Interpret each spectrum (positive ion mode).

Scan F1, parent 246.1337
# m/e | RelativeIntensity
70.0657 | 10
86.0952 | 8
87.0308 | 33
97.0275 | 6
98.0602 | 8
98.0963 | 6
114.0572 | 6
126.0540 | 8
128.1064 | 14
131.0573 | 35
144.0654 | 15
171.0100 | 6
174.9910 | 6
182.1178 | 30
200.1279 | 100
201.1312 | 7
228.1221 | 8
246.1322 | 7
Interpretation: Ion formula C11H20NO5+; adduct and structure open. Likely class: Carboxylic acids and derivatives. Elutes at 0.4 min.
Peak assignments: 246.1322 C11H20NO5+ precursor | 228.1221 C11H18NO4+ loss of H2O | 200.1279 C10H18NO3+ loss of CH2O2 | 182.1178 C10H16NO2+ loss of CH2O2 + H2O | 144.0654 C6H10NO3+ loss of C5H10O2 | 128.1064 C7H14NO+ loss of C4H6O4 | 126.0540 C6H8NO2+ loss of C5H12O3 | 98.0963 C6H12N+ loss of C5H8O5 | 98.0602 C5H8NO+ loss of C6H12O4 | 97.0275 C5H5O2+ loss of C6H15NO3 | 70.0657 C4H8N+ loss of C7H12O5
Possible structures for C11H19NO5 [M+H]+ (probability): CC(C)CC(C(=O)O)N1CC(O)CC1C(=O)O: 0.11 | none of these: 0.89

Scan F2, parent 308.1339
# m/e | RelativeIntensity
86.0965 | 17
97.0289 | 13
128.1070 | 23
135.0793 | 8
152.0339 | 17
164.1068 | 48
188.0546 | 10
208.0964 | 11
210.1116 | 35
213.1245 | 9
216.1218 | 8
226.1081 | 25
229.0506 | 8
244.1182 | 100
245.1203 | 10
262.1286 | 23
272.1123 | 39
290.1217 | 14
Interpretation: C12H22NO8+; most likely C12H21NO8 as [M+H]+. No structure assigned. Likely class: Carboxylic acids and derivatives. Elutes at 0.4 min.
Peak assignments: 272.1123 C12H18NO6+ loss of 2 H2O | 262.1286 C11H20NO6+ loss of CH2O2 | 244.1182 C11H18NO5+ loss of CH2O2 + H2O | 216.1218 C10H18NO4+ loss of C2H4O4 | 210.1116 C11H16NO3+ loss of CH6O5 | 208.0964 C11H14NO3+ loss of CH8O5 | 188.0546 C7H10NO5+ loss of C5H12O3 | 164.1068 C10H14NO+ loss of C2H8O7 | 152.0339 C7H6NO3+ loss of C5H16O5 | 135.0793 C9H11O+ loss of C3H11NO7 | 128.1070 C7H14NO+ loss of C5H8O7 | 97.0289 C5H5O2+ | 86.0965 C5H12N+
Possible structures for C12H21NO8 [M+H]+ (probability): CC(C)CC(NC(=O)C1OC(O)C(O)C(O)C1O)C(=O)O (in silico): 0.17 | CC(C)CC(NC(=O)C(O)C(O)C(O)C(O)C=O)C(=O)O (in silico): 0.04 | none of these: 0.79

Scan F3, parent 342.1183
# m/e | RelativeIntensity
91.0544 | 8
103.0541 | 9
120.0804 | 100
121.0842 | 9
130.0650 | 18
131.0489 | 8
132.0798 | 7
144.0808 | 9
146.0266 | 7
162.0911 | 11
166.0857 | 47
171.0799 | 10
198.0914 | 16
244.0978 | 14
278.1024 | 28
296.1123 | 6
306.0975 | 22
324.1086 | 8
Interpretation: C15H20NO8+; most likely C15H19NO8 as [M+H]+. No structure assigned. Likely class: Carboxylic acids and derivatives. Elutes at 0.5 min.
Peak assignments: 306.0975 C15H16NO6+ loss of 2 H2O | 296.1123 C14H18NO6+ loss of CH2O2 | 278.1024 C14H16NO5+ loss of CH2O2 + H2O | 198.0914 C13H12NO+ loss of C2H8O7 | 171.0799 C12H11O+ loss of C3H9NO7 | 166.0857 C9H12NO2+ loss of C6H8O6 | 162.0911 C10H12NO+ loss of C5H8O7 | 144.0808 C10H10N+ loss of C5H10O8 | 132.0798 C9H10N+ | 131.0489 C9H7O+ | 130.0650 C9H8N+ | 120.0804 C8H10N+ | 103.0541 C8H7+ | 91.0544 C7H7+
Possible structures for C15H19NO8 [M+H]+ (probability): O=C(O)C(Cc1ccccc1)NCC(=O)C(O)C(O)C(O)C(=O)O: 0.13 | O=C(O)C(Cc1ccccc1)NC(=O)C1OC(O)C(O)C(O)C1O (in silico): 0.11 | none of these: 0.76

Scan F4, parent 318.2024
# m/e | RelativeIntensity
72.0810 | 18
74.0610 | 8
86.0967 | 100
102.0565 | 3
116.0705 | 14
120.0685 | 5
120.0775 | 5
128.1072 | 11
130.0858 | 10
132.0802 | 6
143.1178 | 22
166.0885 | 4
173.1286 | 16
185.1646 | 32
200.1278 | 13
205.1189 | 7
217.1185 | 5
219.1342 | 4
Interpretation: C14H28N3O5+; most likely C14H27N3O5 as [M+H]+. No structure assigned. Elutes at 0.5 min.
Peak assignments: 217.1185 C9H17N2O4+ loss of C5H11NO | 200.1278 C10H18NO3+ loss of C4H10N2O2 | 185.1646 C10H21N2O+ loss of C4H7NO4 | 173.1286 C8H17N2O2+ loss of C6H11NO3 | 143.1178 C7H15N2O+ loss of C7H13NO4 | 132.0802 C9H10N+ loss of C5H18N2O5 | 130.0858 C6H12NO2+ loss of C8H16N2O3 | 128.1072 C7H14NO+ loss of C7H14N2O4 | 116.0705 C5H10NO2+ | 86.0967 C5H12N+ | 72.0810 C4H10N+
Possible structures for C14H27N3O5 [M+H]+ (probability): Leu-Val-Ser, CC(C)CC(N)C(=O)NC(C(=O)NC(CO)C(=O)O)C(C)C: 0.06 | Leu-Ser-Val, CC(C)CC(N)C(=O)NC(CO)C(=O)NC(C(=O)O)C(C)C: 0.05 | Ile-Ser-Val, CCC(C)C(N)C(=O)NC(CO)C(=O)NC(C(=O)O)C(C)C: 0.04 | Ile-Val-Ser, CCC(C)C(N)C(=O)NC(C(=O)NC(CO)C(=O)O)C(C)C: 0.03 | none of these: 0.82

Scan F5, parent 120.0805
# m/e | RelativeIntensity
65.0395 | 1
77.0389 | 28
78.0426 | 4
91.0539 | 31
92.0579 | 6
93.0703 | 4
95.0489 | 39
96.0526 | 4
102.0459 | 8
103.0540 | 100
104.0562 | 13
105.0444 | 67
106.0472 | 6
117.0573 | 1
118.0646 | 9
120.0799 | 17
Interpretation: Ion formula C8H10N+; adduct and structure open. Possibly formed in the source. Elutes at 0.5 min.
Peak assignments: 120.0799 C8H10N+ precursor | 103.0540 C8H7+ loss of NH3 | 91.0539 C7H7+ loss of CH3N | 77.0389 C6H5+ loss of C2H5N

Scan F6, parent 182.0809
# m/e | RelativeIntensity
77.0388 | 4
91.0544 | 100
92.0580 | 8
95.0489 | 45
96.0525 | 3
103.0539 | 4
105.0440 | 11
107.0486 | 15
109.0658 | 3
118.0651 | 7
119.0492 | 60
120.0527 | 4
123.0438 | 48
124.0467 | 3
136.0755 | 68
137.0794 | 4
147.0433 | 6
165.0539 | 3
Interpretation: Tyrosine, C9H11NO3, [M+H]+, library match (level 2). SMILES NC(Cc1ccc(O)cc1)C(=O)O. Belongs to Organic acids and derivatives / Carboxylic acids and derivatives. Elutes at 0.4 min.
Peak assignments: 165.0539 C9H9O3+ loss of NH3 | 147.0433 C9H7O2+ loss of H2O + NH3 | 136.0755 C8H10NO+ tyrosine immonium | 123.0438 C7H7O2+ loss of C2H5NO | 119.0492 C8H7O+ loss of CH5NO2 | 118.0651 C8H8N+ loss of CH2O2 + H2O | 107.0486 C7H7O+ hydroxybenzyl | 103.0539 C8H7+ loss of CH5NO3 | 95.0489 C6H7O+ (piece *c1ccc(O)cc1) | 91.0544 C7H7+ benzyl/tropylium | 77.0388 C6H5+ phenyl

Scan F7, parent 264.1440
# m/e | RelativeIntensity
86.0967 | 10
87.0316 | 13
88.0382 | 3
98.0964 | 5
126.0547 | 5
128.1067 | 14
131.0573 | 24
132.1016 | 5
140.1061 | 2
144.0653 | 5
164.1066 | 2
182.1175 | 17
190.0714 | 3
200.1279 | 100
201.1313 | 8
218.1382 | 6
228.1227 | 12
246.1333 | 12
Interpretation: Level 3: related to the [M+H]+ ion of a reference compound, CC(C)(C)C(N)C(=O)OCC(=O)C(O)C(O)C(O)CO, with -CH2O (-30.0106 Da). Ion C11H22NO6+, neutral C11H21NO6. The link is tentative. Elutes at 0.4 min.
Peak assignments: 246.1333 C11H20NO5+ loss of H2O | 228.1227 C11H18NO4+ loss of 2 H2O | 218.1382 C10H20NO4+ loss of CH2O2 | 200.1279 C10H18NO3+ loss of CH2O2 + H2O | 182.1175 C10H16NO2+ loss of CH6O4 | 164.1066 C10H14NO+ loss of CH8O5 | 140.1061 C8H14NO+ loss of C3H8O5 | 132.1016 C6H14NO2+ loss of C5H8O4 | 128.1067 C7H14NO+ loss of C4H8O5 | 126.0547 C6H8NO2+ loss of C5H14O4 | 98.0964 C6H12N+ loss of C5H10O6 | 86.0967 C5H12N+ loss of C6H10O6

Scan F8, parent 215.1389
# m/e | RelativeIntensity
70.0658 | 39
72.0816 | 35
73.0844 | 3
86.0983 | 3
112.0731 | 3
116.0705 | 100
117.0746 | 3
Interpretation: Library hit: Valylproline; C10H18N2O3; [M+H]+; CC(C)C(N)C(=O)N1CCCC1C(=O)O. Class: Organic acids and derivatives > Carboxylic acids and derivatives. Elutes at 0.6 min.
Peak assignments: 116.0705 C5H10NO2+ (piece *N1CCCC1C(=O)O) | 70.0658 C4H8N+ pyrrolinium (proline/pyrrolidine immonium)

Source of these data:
Source given for the study: food metagenome
Instrument: maXis
Method: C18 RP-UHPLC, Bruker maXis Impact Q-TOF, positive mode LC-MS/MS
Extract: ethanol
Material: food and beverage
Data set: Global Foodomics dataset 3500
Tags: food
